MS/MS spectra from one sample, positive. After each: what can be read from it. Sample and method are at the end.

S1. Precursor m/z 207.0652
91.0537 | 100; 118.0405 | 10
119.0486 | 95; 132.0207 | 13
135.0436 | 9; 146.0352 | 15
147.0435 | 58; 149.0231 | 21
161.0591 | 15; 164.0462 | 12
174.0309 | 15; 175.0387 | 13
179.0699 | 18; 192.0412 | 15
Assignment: [M+H-H2O]+, C11H12O5, COc1cc(C=CC(=O)O)cc(OC)c1O, Sinapic acid [level 2]. Class: Cinnamic acids and derivatives. Elutes at 441 s.
Peaks: 192.0412: C10H8O4+•; 179.0699: C10H11O3+ (CO lost); 175.0387: C10H7O3+ (CH4O lost); 174.0309: C10H6O3+•; 164.0462: C9H8O3+•; 149.0231: C8H5O3+ (C3H6O lost); 147.0435: C9H7O2+ coumaroyl acylium; 146.0352: C9H6O2+•; 135.0436: C8H7O2+ (C3H4O2 lost); 119.0486: C8H7O+ (C3H4O3 lost); 91.0537: C7H7+ benzyl/tropylium

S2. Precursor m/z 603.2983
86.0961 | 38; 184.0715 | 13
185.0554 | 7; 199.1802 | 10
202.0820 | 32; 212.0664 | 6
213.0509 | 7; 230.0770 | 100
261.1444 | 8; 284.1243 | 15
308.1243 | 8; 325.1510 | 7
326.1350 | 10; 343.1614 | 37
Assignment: Ion C25H43N6O11+, likely [M+H]+ of C25H42N6O11; structure open. Likely class: Carboxylic acids and derivatives. (p = 0.99). Elutes at 434 s.
Peaks: 343.1614: C16H25NO7+•; 284.1243: C14H20O6+•; 230.0770: C8H12N3O5+; 213.0509: C9H5N6O+; 212.0664: C8H10N3O4+; 202.0820: C7H12N3O4+; 199.1802: C11H23N2O+; 184.0715: C7H10N3O3+; 86.0961: C5H12N+

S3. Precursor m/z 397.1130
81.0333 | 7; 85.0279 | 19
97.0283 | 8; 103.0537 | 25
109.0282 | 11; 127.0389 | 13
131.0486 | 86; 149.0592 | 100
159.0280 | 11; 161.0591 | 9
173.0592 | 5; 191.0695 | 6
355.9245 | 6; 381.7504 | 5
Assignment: Ion C18H21O10+, likely [M+H]+ of C18H20O10; structure open. (p = 0.75). Elutes at 485 s.
Peaks: 191.0695: C11H11O3+; 173.0592: C11H9O2+; 161.0591: C10H9O2+; 159.0280: C6H7O5+; 149.0592: C9H9O2+; 131.0486: C9H7O+; 127.0389: C6H7O3+; 109.0282: C6H5O2+; 103.0537: C8H7+; 97.0283: C5H5O2+; 85.0279: C4H5O2+; 81.0333: C5H5O+
Ranked candidates for C18H20O10 [M+H]+: O=C(O)CC(=O)OCC1OC(OC(=O)C=Cc2ccccc2)C(O)C(O)C1O (in silico): 0.17; not listed: 0.83

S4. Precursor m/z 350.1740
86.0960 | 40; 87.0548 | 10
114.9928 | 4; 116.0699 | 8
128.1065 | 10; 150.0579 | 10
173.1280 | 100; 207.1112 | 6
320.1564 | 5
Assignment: Ion C14H28N3O5S+, likely [M+H]+ of C14H27N3O5S; structure open. Likely class: Carboxylic acids and derivatives. (p = 0.98). Elutes at 444 s.
Peaks: 207.1112: C11H15N2O2+ (C3H13NO3S lost); 173.1280: C8H17N2O2+ (C6H11NO3S lost); 150.0579: C5H12NO2S+; 128.1065: C7H14NO+; 116.0699: C5H10NO2+; 87.0548: C3H7N2O+; 86.0960: C5H12N+
Ranked candidates for C14H27N3O5S [M+H]+: Ser-Ile-Met, CCC(C)C(NC(=O)C(N)CO)C(=O)NC(CCSC)C(=O)O: 0.11; Ser-Leu-Met, CSCCC(NC(=O)C(CC(C)C)NC(=O)C(N)CO)C(=O)O: 0.06; not listed: 0.83

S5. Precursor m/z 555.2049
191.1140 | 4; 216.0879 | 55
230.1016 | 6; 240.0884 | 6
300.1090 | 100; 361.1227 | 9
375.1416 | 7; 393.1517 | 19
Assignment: No confident match or formula. Elutes at 417 s.

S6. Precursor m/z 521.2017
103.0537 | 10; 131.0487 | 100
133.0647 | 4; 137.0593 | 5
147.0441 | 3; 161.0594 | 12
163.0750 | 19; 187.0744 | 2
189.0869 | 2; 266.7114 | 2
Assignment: The ion is C26H33O11+. (p = 1.00). Elutes at 458 s.
Peaks: 163.0750: C10H11O2+; 161.0594: C10H9O2+; 137.0593: C8H9O2+; 133.0647: C9H9O+; 131.0487: C9H7O+; 103.0537: C8H7+

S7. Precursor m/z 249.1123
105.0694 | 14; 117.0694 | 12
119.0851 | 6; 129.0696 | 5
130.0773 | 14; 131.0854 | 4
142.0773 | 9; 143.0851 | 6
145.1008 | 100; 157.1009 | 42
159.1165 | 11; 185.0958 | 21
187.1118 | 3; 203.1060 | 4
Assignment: Ion C14H17O4+, likely [M+H]+ of C14H16O4; structure open. (p = 0.72). Elutes at 460 s.
Peaks: 185.0958: C13H13O+ (CH2O2 + H2O lost); 159.1165: C12H15+ (C2H2O4 lost); 157.1009: C12H13+ (C2H4O4 lost); 145.1008: C11H13+ (C3H4O4 lost); 143.0851: C11H11+ (C3H6O4 lost); 130.0773: C10H10+•; 129.0696: C10H9+ (C4H8O4 lost); 119.0851: C9H11+ (C5H6O4 lost); 117.0694: C9H9+ (C5H8O4 lost); 105.0694: C8H9+ (C6H8O4 lost)

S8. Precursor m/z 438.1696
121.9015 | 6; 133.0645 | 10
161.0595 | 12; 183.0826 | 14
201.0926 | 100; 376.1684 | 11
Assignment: Unknown. Elutes at 389 s.

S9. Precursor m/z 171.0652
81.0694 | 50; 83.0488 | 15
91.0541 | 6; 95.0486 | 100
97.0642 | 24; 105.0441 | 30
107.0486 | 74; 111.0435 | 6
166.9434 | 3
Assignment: Ion C8H11O4+, likely [M+H]+ of C8H10O4; structure open. (p = 0.93). Elutes at 378 s.
Peaks: 111.0435: C6H7O2+ (C2H4O2 lost); 107.0486: C7H7O+ (CH2O2 + H2O lost); 97.0642: C6H9O+ (C2H2O3 lost); 95.0486: C6H7O+ (C2H4O3 lost); 91.0541: C7H7+ (CH4O4 lost); 83.0488: C5H7O+ (C3H4O3 lost); 81.0694: C6H9+ (C2H2O4 lost)
Ranked candidates for C8H10O4 [M+H]+: 1,6-dihydroxy-5-methylcyclohexa-2,4-dienecarboxylic acid, CC1=CC=CC(O)(C(=O)O)C1O: 0.07; 5,6-dihydroxy-3a,4,5,6-tetrahydro-3H-2-benzofuran-1-one, O=C1OCC2CC(O)C(O)C=C12: 0.04; 5-hydroxy-4,10-dioxatricyclo[5.2.1.02,6]decan-3-one, O=C1OC(O)C2C3CCC(O3)C12: 0.03; not listed: 0.86

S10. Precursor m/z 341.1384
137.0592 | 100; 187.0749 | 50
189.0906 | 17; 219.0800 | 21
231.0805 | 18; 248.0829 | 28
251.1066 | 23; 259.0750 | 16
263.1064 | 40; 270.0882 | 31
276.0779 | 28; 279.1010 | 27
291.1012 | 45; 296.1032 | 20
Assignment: The ion is C20H21O5+. (p = 1.00). Elutes at 469 s.
Peaks: 296.1032: C18H16O4+•; 291.1012: C19H15O3+ (CH6O2 lost); 279.1010: C18H15O3+ (C2H6O2 lost); 276.0779: C18H12O3+•; 270.0882: C16H14O4+•; 263.1064: C18H15O2+ (C2H6O3 lost); 259.0750: C18H11O2+ (C2H10O3 lost); 251.1066: C17H15O2+ (C3H6O3 lost); 248.0829: C17H12O2+•; 231.0805: C17H11O+ (C3H10O4 lost); 219.0800: C16H11O+ (C4H10O4 lost); 189.0906: C12H13O2+ (C8H8O3 lost); 187.0749: C12H11O2+ (C8H10O3 lost); 137.0592: C8H9O2+

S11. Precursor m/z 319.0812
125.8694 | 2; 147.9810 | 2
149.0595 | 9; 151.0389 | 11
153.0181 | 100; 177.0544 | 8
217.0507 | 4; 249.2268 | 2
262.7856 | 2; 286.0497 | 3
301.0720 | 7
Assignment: Ion C16H15O7+, likely [M+H]+ of C16H14O7; structure open. (p = 0.97). Elutes at 457 s.
Peaks: 177.0544: C10H9O3+ (C6H6O4 lost); 153.0181: C7H5O4+ (C9H10O3 lost); 151.0389: C8H7O3+ (C8H8O4 lost); 149.0595: C9H9O2+ (C7H6O5 lost)

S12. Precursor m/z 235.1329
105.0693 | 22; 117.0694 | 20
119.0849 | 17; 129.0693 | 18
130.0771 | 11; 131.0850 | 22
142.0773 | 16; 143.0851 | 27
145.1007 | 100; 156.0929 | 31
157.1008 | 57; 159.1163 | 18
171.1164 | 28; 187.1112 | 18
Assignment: Ion C14H19O3+, likely [M+H]+ of C14H18O3; structure open. (p = 0.76). Elutes at 432 s.
Peaks: 187.1112: C13H15O+ (CH4O2 lost); 171.1164: C13H15+ (CH2O2 + H2O lost); 159.1163: C12H15+ (C2H4O3 lost); 157.1008: C12H13+ (C2H6O3 lost); 156.0929: C12H12+•; 145.1007: C11H13+ (C3H6O3 lost); 143.0851: C11H11+ (C3H8O3 lost); 142.0773: C11H10+•; 131.0850: C10H11+ (C4H8O3 lost); 130.0771: C10H10+•; 129.0693: C10H9+ (C4H10O3 lost); 119.0849: C9H11+ (C5H8O3 lost); 117.0694: C9H9+ (C5H10O3 lost); 105.0693: C8H9+ (C6H10O3 lost)
Ranked candidates for C14H18O3 [M+H]+: Pterosin G, Cc1cc2c(c(C)c1CCO)C(=O)C(CO)C2: 0.07; CC1=CC2CC(C)(C)C(O)C2C2=C1COC2=O: 0.04; not listed: 0.89

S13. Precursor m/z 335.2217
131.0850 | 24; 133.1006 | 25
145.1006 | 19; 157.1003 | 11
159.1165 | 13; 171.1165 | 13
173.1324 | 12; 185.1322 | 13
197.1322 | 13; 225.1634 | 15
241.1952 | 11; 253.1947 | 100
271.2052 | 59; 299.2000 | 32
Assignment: The ion is C20H31O4+. (p = 0.99). Elutes at 475 s.
Peaks: 299.2000: C20H27O2+ (2 H2O lost); 271.2052: C19H27O+ (CH2O2 + H2O lost); 253.1947: C19H25+ (CH6O4 lost); 241.1952: C18H25+ (C2H6O4 lost); 225.1634: C17H21+ (C3H10O4 lost); 185.1322: C14H17+ (C6H14O4 lost); 173.1324: C13H17+ (C7H14O4 lost); 171.1165: C13H15+ (C7H16O4 lost); 159.1165: C12H15+ (C8H16O4 lost); 157.1003: C12H13+ (C8H18O4 lost); 145.1006: C11H13+ (C9H18O4 lost); 133.1006: C10H13+; 131.0850: C10H11+

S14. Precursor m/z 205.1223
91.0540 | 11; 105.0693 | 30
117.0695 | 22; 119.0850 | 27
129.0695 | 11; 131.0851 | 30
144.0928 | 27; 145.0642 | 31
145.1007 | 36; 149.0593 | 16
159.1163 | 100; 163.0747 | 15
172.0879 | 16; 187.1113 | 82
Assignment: The ion is C13H17O2+. (p = 1.00). Elutes at 470 s.
Peaks: 187.1113: C13H15O+ (H2O lost); 172.0879: C12H12O+•; 163.0747: C10H11O2+ (C3H6 lost); 159.1163: C12H15+ (CH2O2 lost); 149.0593: C9H9O2+ (C4H8 lost); 145.1007: C11H13+ (C2H4O2 lost); 145.0642: C10H9O+ (C3H8O lost); 144.0928: C11H12+•; 131.0851: C10H11+ (C3H6O2 lost); 129.0695: C10H9+ (C3H8O2 lost); 119.0850: C9H11+ (C4H6O2 lost); 117.0695: C9H9+ (C4H8O2 lost); 105.0693: C8H9+ (C5H8O2 lost); 91.0540: C7H7+ (C6H10O2 lost)

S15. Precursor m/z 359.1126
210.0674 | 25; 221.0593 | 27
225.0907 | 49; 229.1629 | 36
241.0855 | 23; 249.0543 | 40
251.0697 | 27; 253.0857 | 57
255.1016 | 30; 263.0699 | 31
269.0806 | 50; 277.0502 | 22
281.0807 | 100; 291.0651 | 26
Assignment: Ion C19H19O7+, likely [M+H]+ of C19H18O7; structure open. (p = 0.97). Elutes at 399 s.
Peaks: 291.0651: C18H11O4+ (CH8O3 lost); 281.0807: C17H13O4+ (C2H6O3 lost); 269.0806: C16H13O4+ (C3H6O3 lost); 263.0699: C17H11O3+ (C2H8O4 lost); 255.1016: C16H15O3+ (C3H4O4 lost); 253.0857: C16H13O3+ (C3H6O4 lost); 251.0697: C16H11O3+ (C3H8O4 lost); 249.0543: C16H9O3+ (C3H10O4 lost); 241.0855: C15H13O3+ (C4H6O4 lost); 225.0907: C15H13O2+ (C4H6O5 lost); 221.0593: C15H9O2+ (C4H10O5 lost); 210.0674: C14H10O2+•

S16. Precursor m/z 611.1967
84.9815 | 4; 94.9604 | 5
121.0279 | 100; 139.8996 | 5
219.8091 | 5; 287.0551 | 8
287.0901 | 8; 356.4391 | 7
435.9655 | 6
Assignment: The ion is C28H35O15+. (p = 0.98). Elutes at 467 s.
Peaks: 287.0901: C16H15O5+; 121.0279: C7H5O2+

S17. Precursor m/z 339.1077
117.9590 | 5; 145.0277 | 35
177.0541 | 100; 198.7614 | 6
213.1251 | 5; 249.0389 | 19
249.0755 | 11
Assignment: The ion is C16H19O8+. (p = 0.99). Elutes at 482 s.
Peaks: 249.0755: C13H13O5+ (C3H6O3 lost); 249.0389: C12H9O6+ (C4H10O2 lost); 177.0541: C10H9O3+ (C6H10O5 lost); 145.0277: C9H5O2+ (C7H14O6 lost)

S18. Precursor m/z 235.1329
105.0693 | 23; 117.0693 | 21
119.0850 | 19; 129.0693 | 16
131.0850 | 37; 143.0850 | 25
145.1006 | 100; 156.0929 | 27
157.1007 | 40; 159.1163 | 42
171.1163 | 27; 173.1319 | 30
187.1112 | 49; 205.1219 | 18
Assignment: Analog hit: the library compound | C=C1C(=O)OC2C1CCC(C)C(CCC(=O)O)C2(C)O | [M+H-H2O]+ | delta -30.0106 | -CH2O. 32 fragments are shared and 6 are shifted. Ion formula C14H19O3+. The formula is firmer than the structure. Elutes at 471 s.
Peaks: 187.1112: C13H15O+ (CH4O2 lost); 173.1319: C13H17+ (CH2O3 lost); 171.1163: C13H15+ (CH2O2 + H2O lost); 159.1163: C12H15+ (C2H4O3 lost); 157.1007: C12H13+ (C2H6O3 lost); 156.0929: C12H12+•; 145.1006: C11H13+ (C3H6O3 lost); 143.0850: C11H11+ (C3H8O3 lost); 131.0850: C10H11+ (C4H8O3 lost); 129.0693: C10H9+ (C4H10O3 lost); 119.0850: C9H11+ (C5H8O3 lost); 117.0693: C9H9+ (C5H10O3 lost); 105.0693: C8H9+ (C6H10O3 lost)

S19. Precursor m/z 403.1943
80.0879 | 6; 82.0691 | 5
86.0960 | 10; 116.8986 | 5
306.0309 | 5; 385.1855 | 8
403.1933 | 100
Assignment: No confident match or formula. Elutes at 366 s.

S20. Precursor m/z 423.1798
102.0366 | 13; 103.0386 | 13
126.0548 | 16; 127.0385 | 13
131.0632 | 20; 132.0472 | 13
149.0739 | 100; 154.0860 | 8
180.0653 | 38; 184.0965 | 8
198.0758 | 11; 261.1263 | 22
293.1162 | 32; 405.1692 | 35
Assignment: Ion C17H31N2O8S+, likely [M+H]+ of C17H30N2O8S; structure open. (p = 0.97). Elutes at 451 s.
Peaks: 293.1162: C11H21N2O5S+ (C6H10O3 lost); 261.1263: C11H21N2O3S+ (C6H10O5 lost); 198.0758: C9H12NO4+; 184.0965: C9H14NO3+; 180.0653: C9H10NO3+; 154.0860: C8H12NO2+; 149.0739: C5H13N2OS+; 132.0472: C5H10NOS+; 131.0632: C5H11N2S+; 127.0385: C6H7O3+; 126.0548: C6H8NO2+; 103.0386: C4H7O3+; 102.0366: C4H8NS+
Ranked candidates for C17H30N2O8S [M+H]+: CC(C)(CO)C(O)C(=O)NCCC(=O)NCCSC(=O)CC(O)CCC(=O)O: 0.11; CC(O)(CC(=O)O)CC(=O)SCCNC(=O)CCNC(=O)C(O)C(C)(C)CO (in silico): 0.05; not listed: 0.84

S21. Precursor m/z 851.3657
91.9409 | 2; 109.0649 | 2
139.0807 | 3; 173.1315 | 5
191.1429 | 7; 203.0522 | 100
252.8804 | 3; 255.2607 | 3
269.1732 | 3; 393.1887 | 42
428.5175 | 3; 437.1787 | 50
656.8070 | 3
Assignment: Unassigned. Elutes at 468 s.

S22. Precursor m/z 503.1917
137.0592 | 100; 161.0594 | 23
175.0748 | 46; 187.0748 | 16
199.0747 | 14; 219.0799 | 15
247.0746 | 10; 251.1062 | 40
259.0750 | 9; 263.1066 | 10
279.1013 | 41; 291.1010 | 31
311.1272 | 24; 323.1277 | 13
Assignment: The ion is C26H31O10+. (p = 1.00). Elutes at 492 s.
Peaks: 323.1277: C20H19O4+ (C6H12O6 lost); 311.1272: C19H19O4+ (C7H12O6 lost); 291.1010: C19H15O3+; 279.1013: C18H15O3+; 263.1066: C18H15O2+; 259.0750: C18H11O2+; 251.1062: C17H15O2+; 247.0746: C17H11O2+; 219.0799: C16H11O+; 199.0747: C13H11O2+; 187.0748: C12H11O2+; 175.0748: C11H11O2+; 161.0594: C10H9O2+; 137.0592: C8H9O2+

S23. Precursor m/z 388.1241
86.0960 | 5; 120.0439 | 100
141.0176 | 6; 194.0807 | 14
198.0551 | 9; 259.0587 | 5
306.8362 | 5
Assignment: The ion is C16H22NO10+. (p = 0.98). Elutes at 475 s.
Peaks: 259.0587: C14H11O5+ (C2H11NO5 lost); 198.0551: C12H8NO2+ (C4H14O8 lost); 194.0807: C10H12NO3+ (C6H10O7 lost); 141.0176: C6H5O4+; 120.0439: C7H6NO+; 86.0960: C5H12N+

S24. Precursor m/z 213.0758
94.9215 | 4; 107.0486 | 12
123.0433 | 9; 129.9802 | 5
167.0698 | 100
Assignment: Ion C10H13O5+, likely [M+H]+ of C10H12O5; structure open. (p = 1.00). Elutes at 356 s.
Peaks: 167.0698: C9H11O3+ (CH2O2 lost); 123.0433: C7H7O2+ (C3H6O3 lost); 107.0486: C7H7O+ (C3H6O4 lost)
Ranked candidates for C10H12O5 [M+H]+: COc1cc(CC(=O)O)cc(OC)c1O: 0.49; not listed: 0.51

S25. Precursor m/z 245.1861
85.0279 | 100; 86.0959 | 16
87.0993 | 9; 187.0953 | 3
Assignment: The ion is C12H25N2O3+. (p = 0.99). Elutes at 439 s.
Peaks: 86.0959: C5H12N+ (C7H13NO3 lost); 85.0279: C4H5O2+ (C8H20N2O lost)

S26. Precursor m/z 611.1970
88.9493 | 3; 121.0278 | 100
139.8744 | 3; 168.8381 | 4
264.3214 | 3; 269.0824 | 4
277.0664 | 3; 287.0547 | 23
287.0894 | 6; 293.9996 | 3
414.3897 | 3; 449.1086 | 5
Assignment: The ion is C28H35O15+. (p = 0.98). Elutes at 424 s.
Peaks: 287.0547: C15H11O6+; 121.0278: C7H5O2+

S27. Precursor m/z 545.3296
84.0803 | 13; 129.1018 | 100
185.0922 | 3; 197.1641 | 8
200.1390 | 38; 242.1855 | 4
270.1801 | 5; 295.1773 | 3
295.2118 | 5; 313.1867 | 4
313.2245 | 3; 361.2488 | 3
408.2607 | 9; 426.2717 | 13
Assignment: Ion C24H45N6O8+, likely [M+H]+ of C24H44N6O8; structure open. Likely class: Carboxylic acids and derivatives. (p = 0.95). Elutes at 374 s.
Peaks: 313.1867: C14H25N4O4+; 295.2118: C15H27N4O2+; 270.1801: C13H24N3O3+; 200.1390: C9H18N3O2+; 197.1641: C11H21N2O+; 129.1018: C6H13N2O+; 84.0803: C5H10N+

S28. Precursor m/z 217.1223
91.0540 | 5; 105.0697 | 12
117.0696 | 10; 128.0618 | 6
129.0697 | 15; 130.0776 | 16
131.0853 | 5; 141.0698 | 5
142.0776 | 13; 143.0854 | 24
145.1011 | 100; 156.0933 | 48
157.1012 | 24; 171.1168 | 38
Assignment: The ion is C14H17O2+. (p = 1.00). Elutes at 470 s.
Peaks: 171.1168: C13H15+ (CH2O2 lost); 157.1012: C12H13+ (C2H4O2 lost); 156.0933: C12H12+•; 145.1011: C11H13+ (C3H4O2 lost); 143.0854: C11H11+ (C3H6O2 lost); 142.0776: C11H10+•; 141.0698: C11H9+ (C3H8O2 lost); 131.0853: C10H11+ (C4H6O2 lost); 130.0776: C10H10+•; 129.0697: C10H9+ (C4H8O2 lost); 117.0696: C9H9+ (C5H8O2 lost); 105.0697: C8H9+ (C6H8O2 lost); 91.0540: C7H7+ (C7H10O2 lost)

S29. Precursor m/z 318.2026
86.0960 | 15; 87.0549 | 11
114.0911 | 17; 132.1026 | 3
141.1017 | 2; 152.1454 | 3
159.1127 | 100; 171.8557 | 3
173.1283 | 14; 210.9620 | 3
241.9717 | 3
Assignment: Ion C14H28N3O5+, likely [M+H]+ of C14H27N3O5; structure open. Likely class: Carboxylic acids and derivatives. (p = 0.96). Elutes at 430 s.
Peaks: 173.1283: C8H17N2O2+ (C6H11NO3 lost); 159.1127: C7H15N2O2+ (C7H13NO3 lost); 114.0911: C6H12NO+; 87.0549: C3H7N2O+; 86.0960: C5H12N+
Ranked candidates for C14H27N3O5 [M+H]+: Ser-Val-Leu, CC(C)CC(NC(=O)C(NC(=O)C(N)CO)C(C)C)C(=O)O: 0.14; Ser-Val-Ile, CCC(C)C(NC(=O)C(NC(=O)C(N)CO)C(C)C)C(=O)O: 0.07; not listed: 0.79

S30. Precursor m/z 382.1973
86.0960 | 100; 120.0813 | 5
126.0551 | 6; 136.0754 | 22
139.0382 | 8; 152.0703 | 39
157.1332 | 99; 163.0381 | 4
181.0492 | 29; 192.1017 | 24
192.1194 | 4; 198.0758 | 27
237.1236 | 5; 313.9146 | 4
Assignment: Ion C18H28N3O6+, likely [M+H]+ of C18H27N3O6; structure open. (p = 0.99). Elutes at 380 s.
Peaks: 198.0758: C9H12NO4+ (C9H16N2O2 lost); 192.1017: C11H14NO2+ (C7H14N2O4 lost); 181.0492: C9H9O4+; 163.0381: C9H7O3+; 157.1332: C8H17N2O+; 152.0703: C8H10NO2+; 139.0382: C7H7O3+; 136.0754: C8H10NO+; 126.0551: C6H8NO2+; 120.0813: C8H10N+; 86.0960: C5H12N+

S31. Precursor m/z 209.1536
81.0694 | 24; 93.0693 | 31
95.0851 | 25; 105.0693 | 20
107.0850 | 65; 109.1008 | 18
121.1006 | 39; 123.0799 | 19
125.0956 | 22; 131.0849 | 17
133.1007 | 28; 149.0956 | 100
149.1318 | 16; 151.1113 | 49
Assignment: Ion C13H21O2+, likely [M+H]+ of C13H20O2; structure open. (p = 0.87). Elutes at 472 s.
Peaks: 151.1113: C10H15O+ (C3H6O lost); 149.1318: C11H17+ (C2H4O2 lost); 149.0956: C10H13O+ (C3H8O lost); 133.1007: C10H13+ (C3H8O2 lost); 131.0849: C10H11+ (C3H10O2 lost); 125.0956: C8H13O+ (C5H8O lost); 123.0799: C8H11O+ (C5H10O lost); 121.1006: C9H13+ (C4H8O2 lost); 109.1008: C8H13+ (C5H8O2 lost); 107.0850: C8H11+ (C5H10O2 lost); 105.0693: C8H9+ (C5H12O2 lost); 95.0851: C7H11+ (C6H10O2 lost); 93.0693: C7H9+ (C6H12O2 lost); 81.0694: C6H9+ (C7H12O2 lost)

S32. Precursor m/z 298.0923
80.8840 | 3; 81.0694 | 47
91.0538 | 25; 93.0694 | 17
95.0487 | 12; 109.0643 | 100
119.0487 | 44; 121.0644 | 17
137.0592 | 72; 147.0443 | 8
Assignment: The ion is C13H16NO7+. Likely class: Carboxylic acids and derivatives. (p = 0.99). Elutes at 457 s.
Peaks: 147.0443: C9H7O2+ (C4H9NO5 lost); 137.0592: C8H9O2+ (C5H7NO5 lost); 121.0644: C8H9O+ (C5H7NO6 lost); 119.0487: C8H7O+ (C5H9NO6 lost); 109.0643: C7H9O+ (C6H7NO6 lost); 95.0487: C6H7O+; 93.0694: C7H9+; 91.0538: C7H7+; 81.0694: C6H9+

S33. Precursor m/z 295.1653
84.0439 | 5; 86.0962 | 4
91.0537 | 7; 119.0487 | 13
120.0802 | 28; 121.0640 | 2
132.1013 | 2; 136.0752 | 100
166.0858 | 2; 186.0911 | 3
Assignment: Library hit: H-Tyr-Leu-OH; C15H22N2O4; [M+H]+; c1(CC(N)C(=O)NC(CC(C)C)C(=O)O)ccc(O)cc1. A positional isomer or stereoisomer could give the same spectrum. Class: Organic acids and derivatives > Carboxylic acids and derivatives. Elutes at 410 s.
Peaks: 166.0858: C9H12NO2+ (C6H11NO2 lost); 136.0752: C8H10NO+ (C7H13NO3 lost); 132.1013: C6H14NO2+ (C9H9NO2 lost); 121.0640: C8H9O+ (C7H14N2O3 lost); 120.0802: C8H10N+ (C7H13NO4 lost); 119.0487: C8H7O+ (C7H16N2O3 lost); 91.0537: C7H7+; 86.0962: C5H12N+; 84.0439: C4H6NO+

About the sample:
Organism or sample type: Sorghum bicolor
Instrument: Orbitrap Fusion
Strain: accession PI29
Method: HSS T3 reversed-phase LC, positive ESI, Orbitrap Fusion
Material: root
Data set: Sorghum Root Metabolomics
